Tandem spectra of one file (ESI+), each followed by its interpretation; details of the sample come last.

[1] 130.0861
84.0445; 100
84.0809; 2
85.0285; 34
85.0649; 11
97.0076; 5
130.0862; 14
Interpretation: The ion is C6H12NO2+. Eluted at 38 s.
Peaks: 84.0445 C4H6NO+ loss of C2H6O; 85.0285 C4H5O2+ loss of C2H7N; 85.0649 C5H9O+ loss of CH3NO; 130.0862 precursor

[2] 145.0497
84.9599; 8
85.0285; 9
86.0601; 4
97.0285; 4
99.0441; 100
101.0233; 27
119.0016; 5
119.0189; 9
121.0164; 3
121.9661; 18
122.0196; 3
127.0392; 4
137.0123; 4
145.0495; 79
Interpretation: The ion is C6H9O4+. Eluted at 26 s.
Peaks: 85.0285 C4H5O2+ loss of C2H4O2; 97.0285 C5H5O2+ loss of CH4O2; 99.0441 C5H7O2+ loss of CH2O2; 101.0233 C4H5O3+ loss of C2H4O; 127.0392 C6H7O3+ loss of H2O; 145.0495 precursor

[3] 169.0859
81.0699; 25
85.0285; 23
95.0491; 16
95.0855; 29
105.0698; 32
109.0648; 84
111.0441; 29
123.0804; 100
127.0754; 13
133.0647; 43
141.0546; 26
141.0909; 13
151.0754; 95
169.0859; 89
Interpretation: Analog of Terrein (CC=CC1=CC(=O)C(O)C1O); mass difference +14.0157, +CH2. 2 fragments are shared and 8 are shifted. Ion C9H13O3+, neutral C9H12O3. The link is tentative. Eluted at 70 s.
Peaks: 81.0699 C6H9+ loss of C3H4O3; 95.0491 C6H7O+ loss of C3H6O2; 95.0855 C7H11+ loss of C2H2O3; 105.0698 C8H9+ loss of CH2O2 + H2O; 109.0648 C7H9O+ loss of C2H4O2; 111.0441 C6H7O2+ loss of C3H6O; 127.0754 C7H11O2+ loss of C2H2O; 133.0647 C9H9O+ loss of 2 H2O; 141.0909 C8H13O2+ loss of CO; 151.0754 C9H11O2+ loss of H2O; 169.0859 precursor

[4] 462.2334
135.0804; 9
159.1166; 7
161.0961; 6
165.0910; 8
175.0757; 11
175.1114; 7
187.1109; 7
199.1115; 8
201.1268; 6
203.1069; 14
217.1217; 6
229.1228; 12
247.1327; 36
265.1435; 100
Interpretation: Ion C21H36NO10+, likely [M+NH4]+ of C21H32O10; structure open. Class: Prenol lipids. Eluted at 96 s.
Chance of each structure for C21H32O10 [M+NH4]+: dihydrophaseic acid 4-O-glucoside, CC(C=CC1(O)C2(C)COC1(C)CC(OC1OC(CO)C(O)C(O)C1O)C2)=CC(=O)O, p=26%; CC1C2(OC3OC(CO)C(O)C(O)C3O)CC34CC(=O)OC3(CC(O)C4C)C1(C)CO2, p=5%; other, p=69%
Peaks: 159.1166 C12H15+; 161.0961 C11H13O+; 165.0910 C10H13O2+; 175.0757 C11H11O2+; 175.1114 C12H15O+; 187.1109 C13H15O+; 199.1115 C14H15O+; 201.1268 C14H17O+; 203.1069 C13H15O2+; 217.1217 C14H17O2+; 229.1228 C15H17O2+; 247.1327 C15H19O3+; 265.1435 C15H21O4+

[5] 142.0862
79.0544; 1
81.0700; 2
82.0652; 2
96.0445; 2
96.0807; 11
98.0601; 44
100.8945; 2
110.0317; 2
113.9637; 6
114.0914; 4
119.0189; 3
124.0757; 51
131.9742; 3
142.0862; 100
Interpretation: Ion C7H12NO2+, likely [M+H]+ of C7H11NO2; structure open. Eluted at 28 s.
Peaks: 81.0700 C6H9+ loss of CH3NO2; 96.0807 C6H10N+ loss of CH2O2; 98.0601 C5H8NO+ loss of C2H4O; 114.0914 C6H12NO+ loss of CO; 124.0757 C7H10NO+ loss of H2O; 142.0862 precursor

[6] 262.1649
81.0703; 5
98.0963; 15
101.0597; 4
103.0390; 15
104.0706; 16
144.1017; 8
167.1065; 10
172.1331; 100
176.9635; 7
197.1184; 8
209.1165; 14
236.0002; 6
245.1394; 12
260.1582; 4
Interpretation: Ion formula probably C12H24NO5+. Eluted at 124 s.
Peaks: 81.0703 C6H9+; 101.0597 C5H9O2+; 103.0390 C4H7O3+; 167.1065 C10H15O2+ loss of C2H9NO3; 172.1331 C9H18NO2+ loss of C3H6O3; 209.1165 C12H17O3+ loss of 2 H2O + NH3; 245.1394 C12H21O5+ loss of NH3

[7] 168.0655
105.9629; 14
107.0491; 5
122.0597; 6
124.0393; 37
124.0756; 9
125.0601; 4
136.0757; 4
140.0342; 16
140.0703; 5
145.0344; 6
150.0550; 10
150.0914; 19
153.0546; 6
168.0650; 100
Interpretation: The ion is C8H10NO3+. May be an in-source fragment. Eluted at 26 s.
Peaks: 107.0491 C7H7O+ loss of CH3NO2; 122.0597 C7H8NO+ loss of CH2O2; 124.0393 C6H6NO2+ loss of C2H4O; 124.0756 C7H10NO+ loss of CO2; 125.0601 C7H9O2+ loss of HNCO; 140.0342 C6H6NO3+ loss of C2H4; 140.0703 C7H10NO2+ loss of CO; 150.0550 C8H8NO2+ loss of H2O; 168.0650 precursor

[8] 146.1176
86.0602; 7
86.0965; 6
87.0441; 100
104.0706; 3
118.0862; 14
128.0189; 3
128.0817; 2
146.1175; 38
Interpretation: The ion is C7H16NO2+. Class: Carboxylic acids and derivatives. Eluted at 23 s.
Peaks: 86.0602 C4H8NO+ loss of C3H8O; 86.0965 C5H12N+ loss of C2H4O2; 87.0441 C4H7O2+ loss of C3H9N; 118.0862 C5H12NO2+ loss of C2H4; 146.1175 precursor

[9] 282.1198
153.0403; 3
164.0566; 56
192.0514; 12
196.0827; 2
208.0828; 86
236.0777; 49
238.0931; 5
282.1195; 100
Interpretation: Ion C11H16N5O4+, likely [M+H]+ of C11H15N5O4; structure open. Class: Imidazopyrimidines. Eluted at 42 s.
Peaks: 164.0566 C6H6N5O+; 192.0514 C7H6N5O2+ loss of C4H10O2; 208.0828 C8H10N5O2+ loss of C3H6O2; 236.0777 C9H10N5O3+ loss of C2H6O; 238.0931 C9H12N5O3+ loss of C2H4O; 282.1195 precursor

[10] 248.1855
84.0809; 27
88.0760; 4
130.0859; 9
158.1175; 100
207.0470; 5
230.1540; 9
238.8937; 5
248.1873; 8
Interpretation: The ion is C12H26NO4+. Class: Carboxylic acids and derivatives. Eluted at 57 s.
Peaks: 84.0809 C5H10N+; 88.0760 C4H10NO+; 130.0859 C6H12NO2+; 158.1175 C8H16NO2+ loss of C4H10O2; 248.1873 precursor

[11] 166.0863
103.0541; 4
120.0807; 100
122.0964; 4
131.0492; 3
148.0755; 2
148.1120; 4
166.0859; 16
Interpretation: The ion is C9H12NO2+. Class: Carboxylic acids and derivatives. Eluted at 32 s.
Peaks: 103.0541 C8H7+ loss of CH5NO2; 120.0807 C8H10N+ loss of CH2O2; 122.0964 C8H12N+ loss of CO2; 166.0859 precursor

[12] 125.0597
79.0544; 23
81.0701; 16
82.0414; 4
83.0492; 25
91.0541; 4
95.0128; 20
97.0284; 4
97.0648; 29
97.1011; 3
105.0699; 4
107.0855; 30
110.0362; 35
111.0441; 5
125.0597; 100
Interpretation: Ion C7H9O2+, likely [M+H]+ of C7H8O2; structure open. Class: Phenols. Eluted at 118 s.
Chance of each structure for C7H8O2 [M+H]+: Guaiacol, COc1ccccc1O, p=12%; 3-methoxyphenol, COc1cccc(O)c1, p=6%; 4-Methoxyphenol, COc1ccc(O)cc1, p=6%; Methylhydroquinone, Cc1cc(O)ccc1O, p=5%; other, p=71%
Peaks: 79.0544 C6H7+ loss of CH2O2; 81.0701 C6H9+ loss of CO2; 83.0492 C5H7O+ loss of C2H2O; 95.0128 C5H3O2+ loss of C2H6; 97.0284 C5H5O2+ loss of C2H4; 97.0648 C6H9O+ loss of CO; 110.0362 C6H6O2+•; 111.0441 C6H7O2+ loss of CH2; 125.0597 precursor

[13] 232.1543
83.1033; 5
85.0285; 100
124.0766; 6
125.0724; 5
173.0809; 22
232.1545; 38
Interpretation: The ion is C11H22NO4+. Eluted at 41 s.
Peaks: 85.0285 C4H5O2+; 124.0766 C7H10NO+; 173.0809 C8H13O4+ loss of C3H9N; 232.1545 precursor

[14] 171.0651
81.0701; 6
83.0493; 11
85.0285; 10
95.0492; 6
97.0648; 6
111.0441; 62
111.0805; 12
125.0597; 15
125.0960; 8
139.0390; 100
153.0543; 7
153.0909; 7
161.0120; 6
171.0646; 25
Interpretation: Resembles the [M+H-H2O]+ spectrum of 3,4-Dihydroxymandelic acid (O=C(O)C(O)c1ccc(O)c(O)c1, m/z 167.0339); the precursor differs by +H4. (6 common, 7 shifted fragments) That gives C8H11O4+. The scaffold is a hypothesis. Eluted at 35 s.
Peaks: 83.0493 C5H7O+ loss of C3H4O3; 95.0492 C6H7O+ loss of C2H4O3; 97.0648 C6H9O+ loss of C2H2O3; 111.0441 C6H7O2+ loss of C2H4O2; 125.0597 C7H9O2+ loss of CH2O2; 139.0390 C7H7O3+ loss of CH4O; 153.0543 C8H9O3+ loss of H2O; 171.0646 precursor

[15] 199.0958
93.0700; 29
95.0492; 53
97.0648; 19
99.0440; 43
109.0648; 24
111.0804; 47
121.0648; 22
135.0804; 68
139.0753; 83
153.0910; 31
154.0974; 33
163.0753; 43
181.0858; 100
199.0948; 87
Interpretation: Unknown. Eluted at 38 s.

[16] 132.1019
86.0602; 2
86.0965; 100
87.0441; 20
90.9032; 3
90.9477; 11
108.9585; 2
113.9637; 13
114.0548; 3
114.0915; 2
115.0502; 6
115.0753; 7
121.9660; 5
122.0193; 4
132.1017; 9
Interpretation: Ion C6H14NO2+, likely [M+H]+ of C6H13NO2; structure open. Class: Carboxylic acids and derivatives. Eluted at 29 s.
Chance of each structure for C6H13NO2 [M+H]+: Leucine, CC(C)CC(N)C(=O)O, p=23%; Isoleucine, CCC(C)C(N)C(=O)O, p=5%; other, p=72%
Peaks: 86.0965 C5H12N+ loss of CH2O2; 87.0441 C4H7O2+ loss of C2H7N; 115.0753 C6H11O2+ loss of NH3; 132.1017 precursor

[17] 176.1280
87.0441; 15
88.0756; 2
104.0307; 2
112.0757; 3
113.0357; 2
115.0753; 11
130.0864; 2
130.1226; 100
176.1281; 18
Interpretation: Ion C8H18NO3+, likely [M+H]+ of C8H17NO3; structure open. Class: Carboxylic acids and derivatives. Eluted at 26 s.
Chance of each structure for C8H17NO3 [M+H]+: 2-(2-hydroxyethylamino)-4-methylpentanoic acid, CC(C)CC(NCCO)C(=O)O, p=30%; CCC(C)C(NCCO)C(=O)O (in silico), p=7%; other, p=63%
Peaks: 87.0441 C4H7O2+ loss of C4H11NO; 115.0753 C6H11O2+ loss of C2H7NO; 130.1226 C7H16NO+ loss of CH2O2; 176.1281 precursor

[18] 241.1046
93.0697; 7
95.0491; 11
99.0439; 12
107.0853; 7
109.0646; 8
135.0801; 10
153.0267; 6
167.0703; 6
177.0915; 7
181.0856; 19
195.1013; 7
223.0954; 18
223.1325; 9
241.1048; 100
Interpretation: The ion is C10H18NaO5+. This ion alone may not settle the call. Eluted at 78 s.
Peaks: 93.0697 C7H9+; 95.0491 C6H7O+; 99.0439 C5H7O2+; 107.0853 C8H11+; 109.0646 C7H9O+; 167.0703 C9H11O3+ loss of CH7NaO2; 181.0856 C10H13O3+ loss of H5NaO2; 241.1048 precursor

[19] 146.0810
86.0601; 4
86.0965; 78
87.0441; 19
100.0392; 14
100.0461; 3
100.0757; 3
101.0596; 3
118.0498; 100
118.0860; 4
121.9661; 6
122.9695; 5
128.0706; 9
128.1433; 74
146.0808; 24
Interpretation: Ion C6H12NO3+, likely [M+H]+ of C6H11NO3; structure open. Class: Carboxylic acids and derivatives. Eluted at 37 s.
Peaks: 87.0441 C4H7O2+ loss of C2H5NO; 100.0392 C4H6NO2+ loss of C2H6O; 118.0498 C4H8NO3+ loss of C2H4; 128.0706 C6H10NO2+ loss of H2O; 146.0808 precursor

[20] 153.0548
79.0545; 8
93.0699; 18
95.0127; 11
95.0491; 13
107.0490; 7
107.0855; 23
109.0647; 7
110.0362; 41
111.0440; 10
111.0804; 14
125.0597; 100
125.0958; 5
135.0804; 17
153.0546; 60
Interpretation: The ion is C8H9O3+. May be an in-source fragment. Eluted at 114 s.
Peaks: 79.0545 C6H7+ loss of C2H2O3; 95.0127 C5H3O2+ loss of C3H6O; 95.0491 C6H7O+ loss of C2H2O2; 107.0490 C7H7O+ loss of CH2O2; 109.0647 C7H9O+ loss of CO2; 110.0362 C6H6O2+•; 111.0440 C6H7O2+ loss of C2H2O; 125.0597 C7H9O2+ loss of CO; 153.0546 precursor

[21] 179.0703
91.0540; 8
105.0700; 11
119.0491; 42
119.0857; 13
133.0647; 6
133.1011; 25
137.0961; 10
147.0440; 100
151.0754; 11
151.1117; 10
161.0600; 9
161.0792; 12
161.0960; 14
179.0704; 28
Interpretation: The ion is C10H11O3+. Eluted at 111 s.
Peaks: 91.0540 C7H7+ loss of C3H4O3; 105.0700 C8H9+ loss of C2H2O3; 119.0491 C8H7O+ loss of C2H4O2; 133.0647 C9H9O+ loss of CH2O2; 147.0440 C9H7O2+ loss of CH4O; 151.0754 C9H11O2+ loss of CO; 161.0600 C10H9O2+ loss of H2O; 179.0704 precursor

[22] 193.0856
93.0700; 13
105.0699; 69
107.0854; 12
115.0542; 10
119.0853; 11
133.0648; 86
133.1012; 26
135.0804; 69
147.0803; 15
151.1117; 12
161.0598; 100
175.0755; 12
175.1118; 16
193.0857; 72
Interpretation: The ion is C11H13O3+. Eluted at 122 s.
Peaks: 93.0700 C7H9+; 105.0699 C8H9+ loss of C3H4O3; 107.0854 C8H11+ loss of C3H2O3; 115.0542 C9H7+ loss of C2H6O3; 119.0853 C9H11+ loss of C2H2O3; 133.0648 C9H9O+ loss of C2H4O2; 147.0803 C10H11O+ loss of CH2O2; 161.0598 C10H9O2+ loss of CH4O; 175.0755 C11H11O2+ loss of H2O; 193.0857 precursor

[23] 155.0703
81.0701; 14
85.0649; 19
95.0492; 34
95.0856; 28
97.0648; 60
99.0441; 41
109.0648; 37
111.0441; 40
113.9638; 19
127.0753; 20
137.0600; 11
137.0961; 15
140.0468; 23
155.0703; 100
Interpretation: The ion is C8H11O3+. Eluted at 49 s.
Peaks: 81.0701 C6H9+ loss of C2H2O3; 85.0649 C5H9O+ loss of C3H2O2; 95.0492 C6H7O+ loss of C2H4O2; 97.0648 C6H9O+ loss of C2H2O2; 99.0441 C5H7O2+ loss of C3H4O; 109.0648 C7H9O+ loss of CH2O2; 111.0441 C6H7O2+ loss of C2H4O; 127.0753 C7H11O2+ loss of CO; 137.0600 C8H9O2+ loss of H2O; 140.0468 C7H8O3+•; 155.0703 precursor

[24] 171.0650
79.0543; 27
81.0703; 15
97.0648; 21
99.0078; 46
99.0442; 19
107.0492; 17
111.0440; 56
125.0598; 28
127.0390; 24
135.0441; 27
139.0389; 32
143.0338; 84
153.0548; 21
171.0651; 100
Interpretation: The ion is C8H11O4+. Eluted at 62 s.
Peaks: 79.0543 C6H7+ loss of C2H4O4; 81.0703 C6H9+ loss of C2H2O4; 97.0648 C6H9O+ loss of C2H2O3; 99.0078 C4H3O3+ loss of C4H8O; 99.0442 C5H7O2+ loss of C3H4O2; 107.0492 C7H7O+ loss of CH2O2 + H2O; 111.0440 C6H7O2+ loss of C2H4O2; 125.0598 C7H9O2+ loss of CH2O2; 127.0390 C6H7O3+ loss of C2H4O; 135.0441 C8H7O2+ loss of 2 H2O; 139.0389 C7H7O3+ loss of CH4O; 143.0338 C6H7O4+ loss of C2H4; 153.0548 C8H9O3+ loss of H2O; 171.0651 precursor

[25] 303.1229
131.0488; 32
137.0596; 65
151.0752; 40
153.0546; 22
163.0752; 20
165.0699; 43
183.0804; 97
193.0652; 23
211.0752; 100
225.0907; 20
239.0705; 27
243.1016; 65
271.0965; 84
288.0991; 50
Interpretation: The ion is C17H19O5+. Eluted at 123 s.
Chance of each structure for C17H18O5 [M+H]+: COc1cc(C2Oc3cc(OC)c(O)cc3C2C)ccc1O, p=9%; Griffithane D, COC1=CC(=O)C(CCCc2ccc(O)c(OC)c2)=CC1=O, p=8%; COC1=CC(=O)C(C(C)Cc2ccc(OC)c(O)c2)=CC1=O, p=5%; other, p=78%
Peaks: 131.0488 C9H7O+; 137.0596 C8H9O2+; 151.0752 C9H11O2+; 153.0546 C8H9O3+; 163.0752 C10H11O2+; 165.0699 C13H9+; 183.0804 C13H11O+; 193.0652 C14H9O+; 211.0752 C14H11O2+ loss of C3H8O3; 225.0907 C15H13O2+ loss of C2H6O3; 239.0705 C15H11O3+ loss of C2H8O2; 243.1016 C15H15O3+ loss of C2H4O2; 271.0965 C16H15O4+ loss of CH4O; 288.0991 C16H16O5+•

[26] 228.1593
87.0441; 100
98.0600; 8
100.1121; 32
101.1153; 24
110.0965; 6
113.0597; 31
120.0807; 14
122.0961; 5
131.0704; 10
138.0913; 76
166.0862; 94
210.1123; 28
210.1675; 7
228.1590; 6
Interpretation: The ion is C12H22NO3+. Eluted at 69 s.
Peaks: 87.0441 C4H7O2+; 98.0600 C5H8NO+; 100.1121 C6H14N+; 110.0965 C7H12N+; 113.0597 C6H9O2+; 120.0807 C8H10N+; 122.0961 C8H12N+; 131.0704 C6H11O3+ loss of C6H11N; 138.0913 C8H12NO+ loss of C4H10O2; 166.0862 C9H12NO2+ loss of C3H10O; 228.1590 precursor

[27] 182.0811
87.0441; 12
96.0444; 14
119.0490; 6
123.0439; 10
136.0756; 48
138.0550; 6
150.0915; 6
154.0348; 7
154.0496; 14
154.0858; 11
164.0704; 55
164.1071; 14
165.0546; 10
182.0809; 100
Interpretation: Ion C9H12NO3+, likely [M+H]+ of C9H11NO3; structure open. Eluted at 27 s.
Chance of each structure for C9H11NO3 [M+H]+: Tyrosine, NC(Cc1ccc(O)cc1)C(=O)O, p=46%; other, p=54%
Peaks: 87.0441 C4H7O2+ loss of C5H5NO; 96.0444 C5H6NO+ loss of C4H6O2; 119.0490 C8H7O+ loss of CH5NO2; 123.0439 C7H7O2+ loss of C2H5NO; 136.0756 C8H10NO+ loss of CH2O2; 138.0550 C7H8NO2+ loss of C2H4O; 154.0496 C7H8NO3+ loss of C2H4; 154.0858 C8H12NO2+ loss of CO; 164.0704 C9H10NO2+ loss of H2O; 165.0546 C9H9O3+ loss of NH3; 182.0809 precursor

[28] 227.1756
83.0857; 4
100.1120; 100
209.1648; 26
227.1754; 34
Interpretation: The ion is C12H23N2O2+. Eluted at 72 s.
Peaks: 83.0857 C6H11+; 100.1120 C6H14N+; 209.1648 C12H21N2O+ loss of H2O; 227.1754 precursor

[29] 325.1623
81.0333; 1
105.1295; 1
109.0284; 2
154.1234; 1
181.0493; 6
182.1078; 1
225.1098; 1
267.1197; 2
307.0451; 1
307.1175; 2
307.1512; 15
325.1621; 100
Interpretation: Ion C15H26NaO6+, likely [M+Na]+ of C15H26O6; structure open. Eluted at 119 s.
Peaks: 81.0333 C5H5O+; 109.0284 C6H5O2+; 225.1098 C10H18NaO4+; 267.1197 C12H20NaO5+ loss of C3H6O; 307.1512 C15H24NaO5+ loss of H2O; 325.1621 precursor

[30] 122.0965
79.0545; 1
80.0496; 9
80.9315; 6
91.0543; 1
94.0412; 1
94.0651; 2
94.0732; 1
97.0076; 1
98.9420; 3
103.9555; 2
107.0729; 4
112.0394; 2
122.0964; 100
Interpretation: Ion C8H12N+, likely [M+H]+ of C8H11N; structure open. Eluted at 33 s.
Chance of each structure for C8H11N [M+H]+: 4-propan-2-ylpyridine, CC(C)c1ccncc1, p=11%; 3-propan-2-ylpyridine, CC(C)c1cccnc1, p=8%; 2-prop-1-enyl-2,3-dihydropyridine, CC=CC1CC=CC=N1, p=6%; other, p=75%
Peaks: 79.0545 C6H7+ loss of C2H5N; 80.0496 C5H6N+ loss of C3H6; 91.0543 C7H7+ loss of CH5N; 94.0651 C6H8N+ loss of C2H4; 107.0729 C7H9N+•; 122.0964 precursor

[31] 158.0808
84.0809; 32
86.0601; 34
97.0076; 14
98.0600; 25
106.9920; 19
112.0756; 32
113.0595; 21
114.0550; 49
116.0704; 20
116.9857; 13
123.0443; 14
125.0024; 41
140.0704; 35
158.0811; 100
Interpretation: The ion is C7H12NO3+. Eluted at 27 s.
Peaks: 84.0809 C5H10N+ loss of C2H2O3; 86.0601 C4H8NO+ loss of C3H4O2; 98.0600 C5H8NO+ loss of C2H4O2; 112.0756 C6H10NO+ loss of CH2O2; 113.0595 C6H9O2+ loss of CH3NO; 114.0550 C5H8NO2+ loss of C2H4O; 116.0704 C5H10NO2+ loss of C2H2O; 123.0443 C7H7O2+ loss of H2O + NH3; 140.0704 C7H10NO2+ loss of H2O; 158.0811 precursor

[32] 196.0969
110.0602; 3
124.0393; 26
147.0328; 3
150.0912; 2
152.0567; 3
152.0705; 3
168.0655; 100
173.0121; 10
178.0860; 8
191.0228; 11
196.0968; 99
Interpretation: Ion C10H14NO3+, likely [M]+ of C10H14NO3; structure open. Eluted at 30 s.
Chance of each structure for C10H14NO3 [M]+: CCOC(=O)c1ccc[n+](CCO)c1 (in silico), p=17%; CCOC(=O)c1cc[n+](CCO)cc1 (in silico), p=4%; other, p=79%
Peaks: 124.0393 C6H6NO2+ loss of C4H8O; 168.0655 C8H10NO3+ loss of C2H4; 178.0860 C10H12NO2+ loss of H2O; 196.0968 precursor

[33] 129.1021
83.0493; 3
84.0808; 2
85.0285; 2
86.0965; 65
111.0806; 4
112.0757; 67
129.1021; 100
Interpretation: The ion is C6H13N2O+. Eluted at 66 s.
Peaks: 83.0493 C5H7O+ loss of CH6N2; 86.0965 C5H12N+ loss of HNCO; 112.0757 C6H10NO+ loss of NH3; 129.1021 precursor

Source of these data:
Species named by the depositors: Homo sapiens
Instrument: Q Exactive
Extract: ethanol
Setting: house
Material: surface swab
Project: Homechem LCMS data
